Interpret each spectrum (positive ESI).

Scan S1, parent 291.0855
66.994|31; 82.050|31; 113.936|46; 118.934|36; 123.044|564 C7H7O2+; 139.039|999 C7H7O3+; 147.044|217 C9H7O2+; 161.060|65 C10H9O2+; 163.177|34; 165.054|56 C9H9O3+; 169.086|39; 179.070|50 C10H11O3+; 203.221|34; 207.065|144 C11H11O4+ loss of C4H4O2; 246.935|39; 265.286|37
What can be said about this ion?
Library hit: epicatechin; C15H14O6; [M+H]+; Oc1cc(O)c2c(c1)OC(c1ccc(O)c(O)c1)C(O)C2. The isomer 3`,4,4`,5,7-Pentahydroxyflavan (Oc1cc(O)c2c(c1)OC(c1ccc(O)c(O)c1)CC2O) fits about as well. (Phenylpropanoids and polyketides / Flavonoids). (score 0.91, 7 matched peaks). Observed at 7.4 min.

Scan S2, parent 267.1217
98.984|268; 107.086|22; 129.071|26; 131.085|31; 149.023|40; 159.080|167 C11H11O+; 161.095|27; 177.055|28; 187.075|155 C12H11O2+ loss of C2H8O3; 189.091|94 C12H13O2+ loss of C2H6O3; 195.101|40; 204.078|43; 216.078|22; 219.102|43 C13H15O3+ loss of CH4O2; 222.075|219; 231.102|89 C14H15O3+ loss of 2 H2O; 241.770|24; 249.111|999 C14H17O4+ loss of H2O; 250.115|108
What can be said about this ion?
Ion C14H19O5+, likely [M+H]+ of C14H18O5; structure open. Confidence 0.93. Observed at 7.4 min.

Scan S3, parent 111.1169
55.055|265 C4H7+ loss of C4H8; 56.965|52; 67.055|153 C5H7+ loss of C3H8; 69.034|30; 69.070|999 C5H9+ loss of C3H6; 79.018|71; 83.049|138; 83.086|46 C6H11+ loss of C2H4; 88.005|213; 91.054|67; 93.070|239; 95.049|56; 97.010|79
What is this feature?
Ion formula C8H15+; adduct and structure open. Confidence 1.00. Observed at 7.4 min.

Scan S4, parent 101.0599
55.055|999 C4H7+ loss of CH2O2; 56.965|51; 57.031|34; 57.070|42 C4H9+ loss of CO2; 58.066|52; 59.050|420 C3H7O+ loss of C2H2O; 59.061|85; 60.045|64; 63.967|48; 74.060|174; 74.097|275; 79.018|38; 79.895|39; 79.908|52; 83.050|641 C5H7O+ loss of H2O; 85.029|41 C4H5O2+ loss of CH4; 90.024|39; 93.058|55; 101.060|877 C5H9O2+ (precursor)
Best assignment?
Ion C5H9O2+, likely [M+H]+ of C5H8O2; structure open. Confidence 0.98. Observed at 7.4 min.
Ranked candidates for C5H8O2 [M+H]+: Acetylacetone, CC(=O)CC(C)=O (0.19); 4-Oxopentanal, CC(=O)CCC=O (0.10); Glutaraldehyde, O=CCCCC=O (0.09); something else (0.62)

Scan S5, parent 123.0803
56.965|113; 60.091|21; 67.055|165 C5H7+ loss of C3H4O; 69.034|32 C4H5O+ loss of C4H6; 70.013|53; 79.018|359 C5H3O+ loss of C3H8; 79.055|327 C6H7+ loss of C2H4O; 80.050|36; 81.070|510 C6H9+ loss of C2H2O; 88.024|162; 89.060|49; 90.023|24; 95.049|152 C6H7O+ loss of C2H4; 95.086|301 C7H11+ loss of CO; 96.045|43; 105.034|53; 105.070|34 C8H9+ loss of H2O; 108.057|172 C7H8O+•; 123.080|999 C8H11O+ (precursor)
Identity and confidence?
Ion formula C8H11O+; adduct and structure open. Confidence 1.00. Observed at 7.4 min.

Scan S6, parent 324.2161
57.071|105 C4H9+; 72.997|56; 101.060|100 C5H9O2+; 149.023|999 C8H5O3+; 163.038|126 C9H7O3+; 179.882|64; 231.064|70; 239.749|76; 249.064|88
Annotation?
Ion formula C18H30NO4+; adduct and structure open. Likely class: Benzene and substituted derivatives. Confidence 0.92. Observed at 7.5 min.
Ranked candidates for C18H26O4 [M+NH4]+: Monoisodecyl phthalate, CC(C)CCCCCCCOC(=O)c1ccccc1C(=O)O (0.06); CCCCOC(=O)c1ccccc1C(=O)OCC(CC)CC (0.04); nonyl (E)-3-(3,4-dihydroxyphenyl)prop-2-enoate, CCCCCCCCCOC(=O)C=Cc1ccc(O)c(O)c1 (0.04); Methyl nonyl phthalate, CCCCCCCCCOC(=O)c1ccccc1C(=O)OC (0.03); something else (0.83)

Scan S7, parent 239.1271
57.075|23; 59.050|396 C3H7O+; 69.070|21; 73.047|23; 89.060|114 C4H9O2+; 91.054|50 C7H7+; 95.050|32; 103.076|56 C5H11O2+; 105.034|999 C7H5O+; 106.036|29; 108.869|28; 109.101|34; 119.086|57 C9H11+; 149.023|133; 155.126|28; 163.075|825 C10H11O2+ loss of C3H8O2; 195.123|34; 206.101|29; 208.062|47; 221.084|287
Best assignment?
Ion C13H19O4+, likely [M+H]+ of C13H18O4; structure open. Confidence 0.97. Observed at 7.5 min.
Ranked candidates for C13H18O4 [M+H]+: 2-[2-(2-methoxyethoxy)ethoxy]-1-phenylethanone, COCCOCCOCC(=O)c1ccccc1 (0.14); 1-(2-hydroxypropoxy)propan-2-yl benzoate, CC(O)COCC(C)OC(=O)c1ccccc1 (0.09); something else (0.77)

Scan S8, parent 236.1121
59.050|64 C3H7O+; 81.071|73 C6H9+; 89.060|89 C4H9O2+; 90.025|71; 95.086|71 C7H11+; 101.060|199 C5H9O2+; 107.086|70 C8H11+; 109.102|99 C8H13+; 113.964|67; 121.101|57; 137.965|77; 149.024|59; 159.065|999 C7H11O4+ loss of C2H7NO2; 161.012|66; 161.132|55; 175.148|180; 177.164|106; 179.107|70; 189.091|53; 217.195|261; 218.111|63; 219.102|80
Which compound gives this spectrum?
Ion C9H18NO6+, likely [M+NH4]+ of C9H14O6; structure open. Confidence 0.93. Observed at 7.5 min.
Ranked candidates for C9H14O6 [M+NH4]+: 1,1-diacetyloxypropan-2-yl acetate, CC(=O)OC(C)C(OC(C)=O)OC(C)=O (0.34); triacetin, CC(=O)OCC(COC(C)=O)OC(C)=O (0.19); 3,3-diacetyloxypropyl acetate, CC(=O)OCCC(OC(C)=O)OC(C)=O (0.04); something else (0.43)

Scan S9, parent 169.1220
67.055|161 C5H7+; 81.070|517 C6H9+ loss of C4H8O2; 91.054|97 C7H7+ loss of C3H10O2; 93.070|999 C7H9+ loss of C3H8O2; 95.086|276 C7H11+ loss of C3H6O2; 96.961|104; 105.070|176 C8H9+ loss of C2H8O2; 107.086|954 C8H11+ loss of C2H6O2; 109.065|646 C7H9O+ loss of C3H8O; 109.101|513 C8H13+ loss of C2H4O2; 110.009|83; 111.044|181 C6H7O2+ loss of C4H10; 111.080|172 C7H11O+ loss of C3H6O; 114.971|157; 123.080|293 C8H11O+ loss of C2H6O; 123.117|642 C9H15+ loss of CH2O2; 128.019|218; 128.950|665; 133.101|581 C10H13+ loss of 2 H2O; 151.075|103; 151.111|365 C10H15O+ loss of H2O; 169.122|159 C10H17O2+ (precursor)
What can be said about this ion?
Ion C10H17O2+, likely [M+H]+ of C10H16O2; structure open. Confidence 0.96. Observed at 7.6 min.

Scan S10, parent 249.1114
95.086|19 C7H11+; 101.060|25 C5H9O2+; 114.091|145; 118.078|104 C9H10+•; 129.069|64 C10H9+; 131.085|108 C10H11+; 143.086|23 C11H11+; 157.064|54 C11H9O+ loss of C3H8O3; 159.080|294 C11H11O+ loss of C3H6O3; 160.124|25; 161.096|310 C11H13O+ loss of C3H4O3; 171.080|72 C12H11O+ loss of C2H6O3; 175.074|21; 176.119|24; 187.075|216 C12H11O2+ loss of C2H6O2; 189.091|159 C12H13O2+ loss of C2H4O2; 199.075|50 C13H11O2+ loss of CH6O2; 204.077|137 C12H12O3+•; 219.101|20 C13H15O3+ loss of CH2O; 221.117|53 C13H17O3+ loss of CO; 231.102|104 C14H15O3+ loss of H2O; 249.112|999 C14H17O4+ (precursor)
What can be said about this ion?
Ion formula C14H17O4+; adduct and structure open. Confidence 1.00. Observed at 7.6 min.

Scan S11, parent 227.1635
93.070|320 C7H9+; 95.086|246 C7H11+; 99.044|239 C5H7O2+; 99.081|335 C6H11O+; 107.086|246 C8H11+; 109.101|999 C8H13+; 113.964|111; 114.091|581; 121.101|110 C9H13+; 123.080|592 C8H11O+; 123.117|114 C9H15+; 127.112|119 C8H15O+; 133.101|300 C10H13+ loss of C3H10O3; 141.091|242 C8H13O2+ loss of C5H10O; 149.060|229; 149.132|289 C11H17+ loss of C2H6O3; 151.112|844 C10H15O+ loss of C3H8O2; 153.127|103 C10H17O+ loss of C3H6O2; 163.940|414; 167.070|139; 191.143|252 C13H19O+ loss of 2 H2O; 209.154|323 C13H21O2+ loss of H2O
Identity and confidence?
Ion C13H23O3+, likely [M+H]+ of C13H22O3; structure open. Confidence 0.96. Observed at 7.6 min.

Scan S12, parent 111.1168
55.055|230 C4H7+ loss of C4H8; 56.965|90; 67.055|75 C5H7+ loss of C3H8; 68.998|37; 69.034|29; 69.070|999 C5H9+ loss of C3H6; 72.919|30; 73.065|58; 74.100|31; 79.018|77; 83.049|69; 83.086|46 C6H11+ loss of C2H4; 88.004|277; 88.023|58; 89.002|81; 89.060|70; 91.055|156; 93.070|271; 95.049|65; 97.010|146; 111.117|134 C8H15+ (precursor)
What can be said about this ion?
Ion formula C8H15+; adduct and structure open. Confidence 1.00. Observed at 7.6 min.

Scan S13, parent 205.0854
57.071|120 C4H9+; 81.071|24; 83.050|53 C5H7O+; 87.044|189 C4H7O2+; 101.060|112 C5H9O2+; 109.101|35; 111.044|123 C6H7O2+ loss of C6H6O; 121.064|20; 121.101|27; 145.065|32; 149.023|999 C8H5O3+ loss of C4H8; 150.026|34; 163.940|115; 178.050|68; 187.077|33; 187.096|63
Identity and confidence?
Ion formula C12H13O3+; adduct and structure open. Confidence 1.00. Observed at 7.6 min.

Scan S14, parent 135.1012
59.050|78 C3H7O+ loss of C3H8O2; 72.919|22; 73.065|999 C4H9O+ loss of C2H6O2; 89.060|233 C4H9O2+ loss of C2H6O; 107.049|33; 117.091|40
Best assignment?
Ion formula C6H15O3+; adduct and structure open. Likely class: Organooxygen compounds. Confidence 1.00. Observed at 7.6 min.

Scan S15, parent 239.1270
59.050|374 C3H7O+; 62.893|27; 73.047|27; 89.060|56 C4H9O2+; 91.054|39; 103.076|148 C5H11O2+; 105.034|999 C7H5O+; 119.086|69 C9H11+; 135.044|156 C8H7O2+; 149.023|138; 149.060|54 C9H9O2+ loss of C4H10O2; 151.075|29; 163.075|892 C10H11O2+ loss of C3H8O2; 170.152|28; 177.055|36; 195.123|31; 203.867|31; 221.083|95; 222.021|41
Which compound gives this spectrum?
Ion C13H19O4+, likely [M+H]+ of C13H18O4; structure open. Confidence 0.97. Observed at 7.7 min.
Ranked candidates for C13H18O4 [M+H]+: 2-[2-(2-methoxyethoxy)ethoxy]-1-phenylethanone, COCCOCCOCC(=O)c1ccccc1 (0.14); 1-(2-hydroxypropoxy)propan-2-yl benzoate, CC(O)COCC(C)OC(=O)c1ccccc1 (0.09); something else (0.77)

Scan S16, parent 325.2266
84.081|94 C5H10N+; 86.097|999 C5H12N+; 87.100|34; 91.054|526 C7H7+ benzyl/tropylium; 92.058|26; 149.023|26; 163.038|57; 181.049|21; 233.164|485 C14H21N2O+ loss of C7H8; 234.167|53; 325.226|120 C21H29N2O+ (precursor)
What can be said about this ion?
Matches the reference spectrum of Denatonium. Formula C21H29N2O, ion [M]+, structure c1ccc(C)c(NC(=O)C[N+](CC)(CC)Cc2ccccc2)c1C. Belongs to Organic acids and derivatives > Carboxylic acids and derivatives. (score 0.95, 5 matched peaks). Observed at 7.7 min.

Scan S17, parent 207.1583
59.050|200 C3H7O+; 73.065|999 C4H9O+; 84.960|26; 107.086|22; 123.080|22; 189.163|26
What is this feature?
Ion C10H23O4+, likely [M+H]+ of C10H22O4; structure open. Likely class: Organooxygen compounds. Confidence 0.98. Observed at 7.7 min.
Ranked candidates for C10H22O4 [M+H]+: COCC(C)OCC(C)OCC(C)O (0.44); 2-[2-(2-methoxypropoxy)propoxy]propan-1-ol, COC(C)COC(C)COC(C)CO (0.04); something else (0.52)

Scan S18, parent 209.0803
59.050|550 C3H7O+; 73.065|343 C4H9O+; 84.960|102; 89.060|168 C4H9O2+; 93.070|129 C7H9+; 95.086|110 C7H11+; 99.044|102 C5H7O2+; 107.086|223 C8H11+; 120.081|121; 121.065|232 C8H9O+ loss of C3H4O3; 121.101|100 C9H13+ loss of C2O4; 123.081|106 C8H11O+ loss of C3H2O3; 129.018|716 C5H5O4+ loss of C6H8; 133.101|229; 139.002|397; 149.059|225 C9H9O2+ loss of C2H4O2; 149.133|109; 151.112|130; 157.013|253; 167.070|999 C9H11O3+ loss of C2H2O; 191.143|112; 209.079|503 C11H13O4+ (precursor)
Annotation?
The ion is best explained as C11H13O4+. Observed at 7.7 min.

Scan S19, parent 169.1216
67.055|136 C5H7+; 81.070|644 C6H9+ loss of C4H8O2; 93.070|999 C7H9+ loss of C3H8O2; 95.086|198 C7H11+ loss of C3H6O2; 96.961|288; 105.070|172 C8H9+ loss of C2H8O2; 107.086|836 C8H11+ loss of C2H6O2; 109.065|640 C7H9O+ loss of C3H8O; 109.101|499 C8H13+ loss of C2H4O2; 111.044|166 C6H7O2+ loss of C4H10; 111.081|229 C7H11O+ loss of C3H6O; 114.972|153; 123.080|256 C8H11O+ loss of C2H6O; 123.117|958 C9H15+ loss of CH2O2; 128.019|158; 128.951|821; 133.101|578 C10H13+ loss of 2 H2O; 141.054|85; 142.065|84; 151.075|84; 151.111|391 C10H15O+ loss of H2O; 169.122|306 C10H17O2+ (precursor)
Identity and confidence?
Ion C10H17O2+, likely [M+H]+ of C10H16O2; structure open. Confidence 0.96. Observed at 7.8 min.

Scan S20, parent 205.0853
57.070|106 C4H9+; 87.044|242 C4H7O2+; 95.086|27; 101.060|66 C5H9O2+; 107.086|22; 109.101|37; 111.044|32; 119.085|23; 121.101|39; 133.101|97 C10H13+ loss of C2O3; 145.101|88; 149.023|999 C8H5O3+ loss of C4H8; 150.026|30; 163.940|67; 169.085|21; 178.050|118
Best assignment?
Ion formula C12H13O3+; adduct and structure open. Confidence 1.00. Observed at 7.8 min.

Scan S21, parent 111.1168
55.055|243 C4H7+ loss of C4H8; 67.055|76 C5H7+ loss of C3H8; 69.070|999 C5H9+ loss of C3H6; 79.018|164; 83.049|64; 83.086|61 C6H11+ loss of C2H4; 88.005|277; 91.055|96; 93.070|265; 95.050|56; 97.010|177; 98.007|51
What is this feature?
Ion formula C8H15+; adduct and structure open. Confidence 1.00. Observed at 7.8 min.

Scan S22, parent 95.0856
55.055|73 C4H7+ loss of C3H4; 67.055|695 C5H7+ loss of C2H4; 68.050|49; 68.964|33; 72.028|59; 81.034|36; 83.890|41; 93.070|90; 95.086|999 C7H11+ (precursor)
Identity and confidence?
Ion formula C7H11+; adduct and structure open. Confidence 1.00. Observed at 7.8 min.

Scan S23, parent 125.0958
55.055|71 C4H7+ loss of C4H6O; 57.977|57; 67.054|76 C5H7+ loss of C3H6O; 69.034|105 C4H5O+ loss of C4H8; 69.070|64 C5H9+ loss of C3H4O; 72.918|60; 79.055|310 C6H7+ loss of C2H6O; 79.900|62; 81.070|164 C6H9+ loss of C2H4O; 83.050|128 C5H7O+ loss of C3H6; 83.086|64 C6H11+ loss of C2H2O; 97.065|69 C6H9O+ loss of C2H4; 107.086|464 C8H11+ loss of H2O; 111.021|129; 125.096|999 C8H13O+ (precursor)
What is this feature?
Ion formula C8H13O+; adduct and structure open. Possibly formed in the source. Confidence 1.00. Observed at 7.8 min.

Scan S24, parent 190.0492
59.050|21; 149.023|483 C8H5O3+ loss of C2H3N; 149.044|17; 150.026|20; 162.054|817 C9H8NO2+ loss of CO; 163.058|40; 190.049|999 C10H8NO3+ (precursor)
What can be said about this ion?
Ion formula C10H8NO3+; adduct and structure open. Confidence 1.00. Observed at 7.8 min.

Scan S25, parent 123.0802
56.965|130; 67.055|162 C5H7+ loss of C3H4O; 70.013|48; 79.018|231 C5H3O+ loss of C3H8; 79.055|179 C6H7+ loss of C2H4O; 80.049|24; 81.070|483 C6H9+ loss of C2H2O; 81.955|25; 88.024|148; 89.060|35; 95.049|103 C6H7O+ loss of C2H4; 95.086|319 C7H11+ loss of CO; 96.045|50; 96.089|25; 105.070|39 C8H9+ loss of H2O; 108.057|138 C7H8O+•; 112.038|27; 120.011|26; 121.064|35; 123.080|999 C8H11O+ (precursor)
Best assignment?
Ion formula C8H11O+; adduct and structure open. Possibly formed in the source. Confidence 1.00. Observed at 7.8 min.

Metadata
Organisms in the study include: Bacteria, Fungi
MS platform: Q Exactive Plus
Material: building material coupon swab
Setting: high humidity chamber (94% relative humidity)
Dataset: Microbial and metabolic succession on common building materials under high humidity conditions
Tags: metabolomics, built environment
MassIVE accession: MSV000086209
